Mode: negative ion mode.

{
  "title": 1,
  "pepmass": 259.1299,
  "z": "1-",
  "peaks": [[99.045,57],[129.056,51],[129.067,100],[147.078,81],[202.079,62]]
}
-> Peaks explained: 147.078 C5H11N2O3-, 129.067 C5H9N2O2-. Composition C11H19N2O5-; not identified further. Likely class: Carboxylic acids and derivatives.

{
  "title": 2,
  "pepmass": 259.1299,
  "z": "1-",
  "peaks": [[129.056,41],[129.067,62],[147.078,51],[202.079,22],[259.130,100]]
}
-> Composition C11H19N2O5-; not identified further. Likely class: Carboxylic acids and derivatives.

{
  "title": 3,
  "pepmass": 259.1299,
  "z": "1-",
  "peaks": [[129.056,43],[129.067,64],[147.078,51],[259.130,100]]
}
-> Composition C11H19N2O5-; not identified further. Likely class: Carboxylic acids and derivatives.

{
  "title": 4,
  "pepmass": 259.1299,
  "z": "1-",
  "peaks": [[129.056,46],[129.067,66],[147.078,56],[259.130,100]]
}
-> Composition C11H19N2O5-; not identified further. Likely class: Carboxylic acids and derivatives.

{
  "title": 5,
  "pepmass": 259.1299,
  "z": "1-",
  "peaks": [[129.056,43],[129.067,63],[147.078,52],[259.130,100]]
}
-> Composition C11H19N2O5-; not identified further. Likely class: Carboxylic acids and derivatives.

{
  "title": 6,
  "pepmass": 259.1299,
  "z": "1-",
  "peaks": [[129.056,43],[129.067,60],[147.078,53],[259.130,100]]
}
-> Composition C11H19N2O5-; not identified further. Likely class: Carboxylic acids and derivatives.

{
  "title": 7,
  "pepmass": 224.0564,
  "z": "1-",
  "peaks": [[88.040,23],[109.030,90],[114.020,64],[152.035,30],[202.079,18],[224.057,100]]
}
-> Main product ions: 152.035 C7H6NO3-, 114.020 C4H4NO3-, 109.030 C6H5O2-, 88.040 C3H6NO2-. Composition C10H10NO5-; not identified further.

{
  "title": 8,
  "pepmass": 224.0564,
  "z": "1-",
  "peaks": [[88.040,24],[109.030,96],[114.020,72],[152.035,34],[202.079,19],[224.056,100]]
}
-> Fragments: 152.035 C7H6NO3-, 114.020 C4H4NO3-, 109.030 C6H5O2-, 88.040 C3H6NO2-. Composition C10H10NO5-; not identified further.

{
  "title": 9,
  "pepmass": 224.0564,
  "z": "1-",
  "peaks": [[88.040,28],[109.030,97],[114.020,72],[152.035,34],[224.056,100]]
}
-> Assigned ions: 152.035 C7H6NO3-, 114.020 C4H4NO3-, 109.030 C6H5O2-, 88.040 C3H6NO2-. Composition C10H10NO5-; not identified further.

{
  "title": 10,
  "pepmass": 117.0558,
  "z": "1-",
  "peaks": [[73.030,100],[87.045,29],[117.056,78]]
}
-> Composition C5H9O3-; not identified further.

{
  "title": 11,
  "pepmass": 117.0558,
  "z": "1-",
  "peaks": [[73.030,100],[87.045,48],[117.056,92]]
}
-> Composition C5H9O3-; not identified further.

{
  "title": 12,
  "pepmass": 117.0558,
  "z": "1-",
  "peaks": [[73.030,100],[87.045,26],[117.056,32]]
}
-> Fragment formulas: 87.045 C4H7O2-, 73.030 C3H5O2-. Composition C5H9O3-; not identified further.

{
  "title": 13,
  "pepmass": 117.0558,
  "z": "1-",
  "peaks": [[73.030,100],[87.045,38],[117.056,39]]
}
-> Main product ions: 87.045 C4H7O2-, 73.030 C3H5O2-. Composition C5H9O3-; not identified further.

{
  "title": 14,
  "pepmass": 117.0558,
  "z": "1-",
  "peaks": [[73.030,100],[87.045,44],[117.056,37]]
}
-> Fragment formulas: 87.045 C4H7O2-, 73.030 C3H5O2-. Composition C5H9O3-; not identified further.

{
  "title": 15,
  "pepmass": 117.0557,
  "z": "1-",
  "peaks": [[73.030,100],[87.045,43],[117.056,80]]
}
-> Composition C5H9O3-; not identified further.

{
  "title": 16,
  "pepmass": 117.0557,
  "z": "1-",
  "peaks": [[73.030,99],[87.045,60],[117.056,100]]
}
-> Fragments: 87.045 C4H7O2-, 73.030 C3H5O2-. Composition C5H9O3-; not identified further.

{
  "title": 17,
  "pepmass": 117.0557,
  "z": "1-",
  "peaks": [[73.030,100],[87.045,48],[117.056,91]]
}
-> Main product ions: 87.045 C4H7O2-, 73.030 C3H5O2-. Composition C5H9O3-; not identified further.

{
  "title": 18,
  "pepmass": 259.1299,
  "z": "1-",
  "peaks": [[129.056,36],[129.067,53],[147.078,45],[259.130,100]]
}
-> Composition C11H19N2O5-; not identified further. Likely class: Carboxylic acids and derivatives.

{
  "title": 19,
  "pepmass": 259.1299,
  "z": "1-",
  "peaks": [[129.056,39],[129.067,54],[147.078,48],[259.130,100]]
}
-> Main product ions: 147.078 C5H11N2O3-, 129.067 C5H9N2O2-, 129.056 C6H9O3-. Composition C11H19N2O5-; not identified further. Likely class: Carboxylic acids and derivatives.

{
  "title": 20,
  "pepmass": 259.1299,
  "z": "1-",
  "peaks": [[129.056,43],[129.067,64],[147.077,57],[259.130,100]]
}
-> Composition C11H19N2O5-; not identified further. Likely class: Carboxylic acids and derivatives.
